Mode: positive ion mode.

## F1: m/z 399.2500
81.071 11
83.086 24 C6H11+
85.077 3
85.102 3
93.071 3
95.087 16
97.102 4
98.985 20 H4O4P+
101.061 3
101.097 36 C6H13O+ from *CCOCCCC
102.101 3
107.087 4
109.103 11
111.045 2
111.082 2
111.118 2
119.087 2
121.102 4
123.118 3
125.002 9
129.056 3
133.103 2
135.118 3
137.134 3
143.012 17
147.118 4
149.135 8
163.150 3
199.073 100 C6H16O5P+
200.077 5
299.162 40 C12H28O6P+ from *OP(=O)(OCCOCCCC)OCCOCCCC
300.168 3
327.203 4
352.681 3
381.321 3
383.336 3
Interpretation: Tri(butoxyethyl)phosphate, CCCCOCCOP(=O)(OCCOCCCC)OCCOCCCC; C18H39O7P, [M+H]+. No standard was run. Likely class: Organic phosphoric acids and derivatives. Eluted at 6.1 min.
Ranked candidates for C18H39O7P [M+H]+: 0.91 Tri(butoxyethyl)phosphate, CCCCOCCOP(=O)(OCCOCCCC)OCCOCCCC; 0.09 none of these

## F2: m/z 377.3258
81.070 6 C6H9+
83.086 2
85.102 19 C6H13+
86.105 2
87.044 2
89.060 100
90.063 5
93.070 2
95.086 7 C7H11+
97.102 3
99.117 2
107.070 7 C4H11O3+
107.086 3
109.101 5 C8H13+
111.117 2
119.086 2
121.101 3
123.117 3
133.086 43
134.089 4
135.116 2
137.132 2
145.101 2
149.132 2
151.096 9 C6H15O4+
163.148 2
177.112 8
195.123 38 C8H19O5+
196.126 5
225.127 3
227.143 2
243.137 9
265.158 2
309.184 3
361.251 4
377.328 4 C21H45O5+ precursor
Interpretation: Ion C21H45O5+, likely [M+H]+ of C21H44O5; structure open. Likely class: Organooxygen compounds. Eluted at 5.7 min.
Ranked candidates for C21H44O5 [M+H]+: 0.43 2-[2-[2-(2-tridecoxyethoxy)ethoxy]ethoxy]ethanol, CCCCCCCCCCCCCOCCOCCOCCOCCO; 0.05 2-[2-[2-[2-(11-methyldodecoxy)ethoxy]ethoxy]ethoxy]ethanol, CC(C)CCCCCCCCCCOCCOCCOCCOCCO; 0.52 none of these

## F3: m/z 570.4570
83.086 2 C6H11+
85.102 20 C6H13+
86.105 1
87.045 5 C4H7O2+
89.060 100 C4H9O2+
90.064 5
97.102 3 C7H13+
99.117 4 C7H15+
111.117 3 C8H15+
113.133 3 C8H17+
117.091 6 C6H13O2+
125.133 1 C9H17+
127.148 2 C9H19+
131.070 3 C6H11O3+
133.086 67
134.089 5
135.102 1 C6H15O3+
161.117 1 C8H17O3+
177.112 22 C8H17O4+
178.115 2
183.211 4 C13H27+
221.138 4 C10H21O5+
239.148 1 C10H23O6+
265.164 1 C12H25O6+
271.263 4 C17H35O2+
272.267 1
283.175 2 C12H27O7+
315.289 4
316.292 1
327.201 2 C14H31O8+
371.227 11 C16H35O9+
372.231 2
447.349 1
553.430 9 C29H61O9+ (loss of NH3)
554.434 4
570.457 2 C29H64NO9+ precursor
Interpretation: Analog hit: Polidocanol | CCCCCCCCCCCCOCCOCCOCCOCCOCCOCCOCCOCCOCCO | [M+NH4]+ | delta -30.0106 | -CH2O. Formula C29H60O9, [M+NH4]+. The formula is firmer than the structure. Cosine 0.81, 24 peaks. Eluted at 5.6 min.

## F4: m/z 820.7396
79.055 4
81.070 36 C6H9+
83.086 25 C6H11+
85.077 11
85.102 15 C6H13+
93.071 12
95.086 39 C7H11+
97.066 3
97.101 16 C7H13+
99.081 3
107.087 10
109.101 25 C8H13+
110.072 9
111.082 19
111.118 9
115.076 3
121.103 37
123.118 18
135.117 26 C10H15+
137.134 13
149.134 5
163.150 3
219.210 16 C16H27+
237.225 12
239.240 3
285.244 5
311.263 13
313.279 30
447.352 4
521.465 12
536.482 3
547.470 24 C35H63O4+
548.487 9 C31H66NO6+
549.406 4
549.487 100 C35H65O4+
550.490 35
Interpretation: Level 3: TG 48:2 | C51H94O6 | [M+NH4]+. Only the total of carbons and double bonds is known. Eluted at 6.2 min.

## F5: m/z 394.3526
81.070 2
83.086 2
85.102 16 C6H13+
86.105 1
87.045 1
89.060 100
90.063 5
95.086 3
97.102 2
99.117 2
105.070 1
107.071 8 C4H11O3+
107.086 1
109.102 2
111.117 2
113.133 1
121.102 2
123.116 1
133.086 51
134.089 3
145.101 2
147.117 1
151.096 9 C6H15O4+
159.117 2
177.112 10
178.116 1
195.123 71 C8H19O5+
196.126 8
271.264 2
377.253 3
377.326 27 C21H45O5+ (loss of NH3)
378.330 8
Interpretation: Ion C21H48NO5+, likely [M+NH4]+ of C21H44O5; structure open. Likely class: Organooxygen compounds. Eluted at 5.7 min.
Ranked candidates for C21H44O5 [M+NH4]+: 0.30 2-[2-[2-(2-tridecoxyethoxy)ethoxy]ethoxy]ethanol, CCCCCCCCCCCCCOCCOCCOCCOCCO; 0.05 2-[2-[2-[2-(11-methyldodecoxy)ethoxy]ethoxy]ethoxy]ethanol, CC(C)CCCCCCCCCCOCCOCCOCCOCCO; 0.65 none of these

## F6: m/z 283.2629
79.055 13 C6H7+
81.070 85 C6H9+
83.086 84 C6H11+
85.065 13 C5H9O+
85.102 40 C6H13+
89.060 22
93.070 34 C7H9+
95.086 100 C7H11+
96.089 10
97.065 33 C6H9O+
97.102 78 C7H13+
99.081 12 C6H11O+
107.086 44 C8H11+
109.101 57 C8H13+
111.081 31 C7H11O+
111.117 29 C8H15+
115.076 10
121.101 63
123.117 30 C9H15+
125.096 28
133.086 11
135.117 63 C10H15+
137.132 16 C10H17+
139.113 26
149.132 51 C11H17+
151.148 11 C11H19+
153.127 20
163.148 35
167.143 15 C11H19O+
177.164 20
191.179 16
219.210 14 C16H27+ (loss of C2H8O2)
247.242 47 C18H31+ (loss of 2 H2O)
248.245 13
265.252 27 C18H33O+ (loss of H2O)
283.263 52 C18H35O2+ precursor
Interpretation: Tentative: FA 18:1 (C18H34O2, [M+H]+). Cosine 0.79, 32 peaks. Eluted at 5.6 min.

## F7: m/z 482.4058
75.878 2
81.071 4
83.087 8
85.066 2
85.077 14
85.102 26 C6H13+
87.046 4
87.093 2
89.060 100
90.064 3
93.071 3
95.087 8
97.102 8
107.071 2
107.087 3
109.066 2
109.102 4
111.081 3
111.118 3
113.134 3
123.118 4
125.097 4
127.150 2
133.086 63
134.090 4
141.093 2
163.149 2
177.112 18
239.151 3
271.267 2
283.175 27 C12H27O7+
284.182 3
427.349 2
447.349 3
465.377 19 C25H53O7+ (loss of NH3)
466.388 8
Interpretation: Ion C25H56NO7+, likely [M+NH4]+ of C25H52O7; structure open. Eluted at 6.2 min.
Ranked candidates for C25H52O7 [M+NH4]+: 0.30 CCCCCCCCCCCCCOCCOCCOCCOCCOCCOCCO; 0.09 CC(C)CCCCCCCCCCOCCOCCOCCOCCOCCOCCO; 0.61 none of these

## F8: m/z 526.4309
83.086 2
85.102 17 C6H13+
86.105 1
87.044 4
89.060 100
90.063 4
97.102 3
99.117 3
111.117 2
113.133 2
117.091 5 C6H13O2+
125.133 1
127.148 2
131.070 1
133.086 66
134.089 5
177.112 19
178.115 1
183.211 4
195.122 1
221.138 4
239.149 3
271.263 4
283.175 3
315.289 4
327.201 18 C14H31O8+
328.205 4
447.348 1
509.404 12 C27H57O8+ (loss of NH3)
510.408 5
526.434 1 C27H60NO8+ precursor
Interpretation: Ion C27H60NO8+, likely [M+NH4]+ of C27H56O8; structure open. Likely class: Organooxygen compounds. Eluted at 5.6 min.
Ranked candidates for C27H56O8 [M+NH4]+: 0.19 CCCCCCCCCCCCCOCCOCCOCCOCCOCCOCCOCCO; 0.10 CCCCCCCCCCCC(C)OCCOCCOCCOCCOCCOCCOCCO (in silico); 0.71 none of these

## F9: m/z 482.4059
81.070 9 C6H9+
83.086 5 C6H11+
85.102 20 C6H13+
87.044 4
89.060 100
90.063 5
93.070 6 C7H9+
95.049 3
95.086 9 C7H11+
97.102 7 C7H13+
107.086 5 C8H11+
109.065 3
109.101 7 C8H13+
111.081 3
111.117 3
117.091 3
119.086 3
121.065 3
121.101 5
123.117 4 C9H15+
125.096 3
133.086 60
134.089 5
135.117 4 C10H15+
147.117 3
149.132 3
177.112 19
193.122 3
195.122 3
239.148 4
271.263 3
283.175 28 C12H27O7+
284.178 4
447.344 4
465.380 16 C25H53O7+ (loss of NH3)
466.384 5
Interpretation: Ion C25H56NO7+, likely [M+NH4]+ of C25H52O7; structure open. Likely class: Organooxygen compounds. Eluted at 5.7 min.
Ranked candidates for C25H52O7 [M+NH4]+: 0.30 CCCCCCCCCCCCCOCCOCCOCCOCCOCCOCCO; 0.09 CC(C)CCCCCCCCCCOCCOCCOCCOCCOCCOCCO; 0.61 none of these

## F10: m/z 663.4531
87.044 1
147.117 2
251.046 1
307.109 1
327.077 25 C18H16O4P+
328.081 5
383.140 47 C22H24O4P+
384.143 11
385.147 1
439.203 64 C26H32O4P+
440.206 21
441.209 2
495.265 100 C30H40O4P+
496.268 35
497.272 4
551.328 50 C34H48O4P+
552.331 22
553.333 3
607.390 31 C38H56O4P+ (loss of C4H8)
608.393 16
609.399 2
663.454 9 C42H64O4P+ precursor
Interpretation: Level 2: Tris(2,4-di-tert-butylphenyl)phosphate | C42H63O4P | [M+H]+ | c1c(C(C)(C)C)ccc(OP(=O)(Oc2ccc(C(C)(C)C)cc2C(C)(C)C)Oc2ccc(C(C)(C)C)cc2C(C)(C)C)c1C(C)(C)C. Belongs to Organic acids and derivatives > Organic phosphoric acids and derivatives. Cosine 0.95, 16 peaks. Eluted at 6.1 min.

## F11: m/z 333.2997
81.070 5 C6H9+
83.086 3
85.065 2
85.102 62 C6H13+
86.105 6
87.044 3
89.060 100
90.063 6
91.055 4
93.070 4
95.086 8 C7H11+
97.102 3
99.117 4
105.070 2
107.071 6 C4H11O3+
107.086 4
109.101 6 C8H13+
111.117 3
113.133 3
119.086 3
121.102 3
123.117 3
125.096 2
133.086 25
134.090 2
135.117 3
145.101 2
147.117 2
149.060 3
149.133 2
150.063 2
151.096 57 C6H15O4+
152.100 4
159.116 3
317.210 6
317.247 3
Interpretation: The ion is C19H41O4+. Likely class: Organooxygen compounds. Eluted at 5.5 min.

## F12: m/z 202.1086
79.030 5 C4H3N2+
81.045 3
83.061 2
93.045 7 C5H5N2+
95.061 5 C5H7N2+
97.077 2
107.061 3
111.969 2
119.061 4
120.056 19 C6H6N3+ (loss of C4H6N2)
121.051 2
121.064 7
122.072 4 C6H8N3+ (loss of C4H4N2)
124.087 3
134.071 8 C7H8N3+ (loss of C3H4N2)
135.066 6
136.087 5 C7H10N3+ (loss of C3H2N2)
137.082 2
138.066 2
148.087 2
149.082 2
159.066 2
160.087 3
161.082 100 C8H9N4+ (loss of C2H3N)
162.077 3
162.088 10
162.103 2
163.097 5 C8H11N4+ (loss of C2HN)
175.098 6 C9H11N4+ (loss of HCN)
179.092 12
187.098 2
202.109 31 C10H12N5+ precursor
Interpretation: The ion is C10H12N5+. Eluted at 6.2 min.

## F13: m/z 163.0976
80.037 3
81.045 33 C4H5N2+ (loss of C4H6N2)
82.053 26
83.061 13 C4H7N2+ (loss of C4H4N2)
95.050 2
95.061 14 C5H7N2+ (loss of C3H4N2)
97.076 11 C5H9N2+ (loss of C3H2N2)
98.072 5 C4H8N3+ (loss of C4H3N)
105.034 76
106.037 7
107.061 6 C6H7N2+ (loss of C2H4N2)
108.056 2
109.076 4 C6H9N2+ (loss of C2H2N2)
110.072 5 C5H8N3+ (loss of C3H3N)
111.079 3
111.092 3
113.964 6
120.056 7 C6H6N3+ (loss of C2H5N)
121.064 7
121.076 9 C7H9N2+ (loss of CH2N2)
122.071 90 C6H8N3+ (loss of C2H3N)
123.067 8
123.079 37
123.092 6
124.050 3
124.088 12 C6H10N3+ (loss of C2HN)
125.095 2
131.974 4
136.087 32 C7H10N3+ (loss of HCN)
137.091 3
138.103 3
140.082 12
146.071 6 C8H8N3+ (loss of NH3)
147.066 2
148.086 6
163.098 100 C8H11N4+ precursor
Interpretation: The ion is C8H11N4+. Eluted at 6.1 min.

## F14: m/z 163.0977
80.037 3
80.050 2
81.045 39 C4H5N2+ (loss of C4H6N2)
82.053 33
83.061 15 C4H7N2+ (loss of C4H4N2)
95.050 2
95.061 14 C5H7N2+ (loss of C3H4N2)
96.056 2
97.076 11 C5H9N2+ (loss of C3H2N2)
98.072 5 C4H8N3+ (loss of C4H3N)
105.034 67
106.037 5
107.061 5 C6H7N2+ (loss of C2H4N2)
108.056 3
109.076 4
110.072 5 C5H8N3+ (loss of C3H3N)
111.092 2
113.964 8
120.056 6 C6H6N3+ (loss of C2H5N)
121.064 8
121.076 10 C7H9N2+ (loss of CH2N2)
122.071 100 C6H8N3+ (loss of C2H3N)
123.067 9
123.079 37
123.091 5
124.087 12 C6H10N3+ (loss of C2HN)
125.095 3
131.974 4
136.087 36 C7H10N3+ (loss of HCN)
137.082 2
137.090 2
138.103 3
140.082 11
146.071 4 C8H8N3+ (loss of NH3)
148.087 7
163.098 94 C8H11N4+ precursor
Interpretation: The ion is C8H11N4+. Eluted at 6.2 min.

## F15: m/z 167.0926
81.045 1
83.061 2
84.056 1
85.077 1
97.076 2
98.072 1
109.076 4 C6H9N2+ (loss of CH2N2O)
110.072 1
111.092 3
112.087 1
122.071 2
124.087 11 C6H10N3+ (loss of HNCO)
125.082 100 C5H9N4+ (loss of C2H2O)
126.066 2
126.086 6
126.102 2
150.066 1
150.102 4
167.092 13 C7H11N4O+ precursor
Interpretation: The ion is C7H11N4O+. Likely class: Organonitrogen compounds. Eluted at 6.0 min.

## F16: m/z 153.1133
82.066 2
83.061 8 C4H7N2+ (loss of C3H6N2)
84.056 3
85.077 13 C4H9N2+ (loss of C3H4N2)
88.005 2
89.002 4
94.066 3
95.061 21 C5H7N2+ (loss of C2H6N2)
96.081 3
97.076 10 C5H9N2+ (loss of C2H4N2)
98.007 2
98.072 3
109.076 12 C6H9N2+ (loss of CH4N2)
110.072 32 C5H8N3+ (loss of C2H5N)
111.044 3
111.080 41
111.092 43 C6H11N2+ (loss of CH2N2)
112.051 2
112.087 100 C5H10N3+ (loss of C2H3N)
113.071 5
113.083 2
113.091 4
113.107 4
113.964 3
114.103 7 C5H12N3+ (loss of C2HN)
122.071 2
124.087 3
125.060 2
126.102 4 C6H12N3+ (loss of HCN)
127.050 3
135.091 2
136.087 30 C7H10N3+ (loss of NH3)
137.091 2
137.107 5
138.102 5
153.113 60 C7H13N4+ precursor
Interpretation: The ion is C7H13N4+. Eluted at 6.2 min.

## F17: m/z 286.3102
81.070 3 C6H9+
83.086 4 C6H11+
85.102 18 C6H13+
86.106 2
93.070 2
95.086 3 C7H11+
97.102 2 C7H13+
107.086 2
109.101 2 C8H13+
119.087 2
121.101 3
123.117 2 C9H15+
133.101 3
135.118 3
137.134 1
145.103 1
147.117 3
149.134 2
157.103 1
159.119 1
161.132 2
163.114 2
163.150 1
171.119 1
173.134 2
175.150 1
177.166 1
185.135 2
189.166 1
199.151 2
213.163 3
217.162 1
231.178 1
268.299 3 C18H38N+ (loss of H2O)
269.226 5
286.310 100 C18H40NO+ precursor
Interpretation: Ion formula probably C18H40NO+. Eluted at 5.7 min.

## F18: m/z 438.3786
81.070 3
83.086 2
85.102 16 C6H13+
87.044 2
89.060 100
90.063 5
93.070 2
95.086 4
97.102 3
99.117 3
107.071 2
107.086 1
109.101 3
111.117 2
113.133 2
117.091 1
119.086 1
121.101 2
123.117 2
127.148 1
133.086 65
134.089 5
135.116 1
137.132 2
149.133 2
151.096 5 C6H15O4+
177.112 12
183.211 2
191.179 2
195.122 5 C8H19O5+
203.179 2
239.149 41 C10H23O6+
240.152 6
271.263 2
421.353 18 C23H49O6+ (loss of NH3)
422.356 6
Interpretation: Ion C23H52NO6+, likely [M+NH4]+ of C23H48O6; structure open. Likely class: Organooxygen compounds. Eluted at 5.7 min.
Ranked candidates for C23H48O6 [M+NH4]+: 0.30 2-[2-[2-[2-(2-tridecoxyethoxy)ethoxy]ethoxy]ethoxy]ethanol, CCCCCCCCCCCCCOCCOCCOCCOCCOCCO; 0.70 none of these

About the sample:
Listed for the study as a whole: Homo sapiens, environmental samples
Mass spectrometer: Orbitrap (Q-Exactive)
Preparation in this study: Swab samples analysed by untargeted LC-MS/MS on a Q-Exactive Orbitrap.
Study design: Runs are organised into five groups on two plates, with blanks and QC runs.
Material: swab
Repository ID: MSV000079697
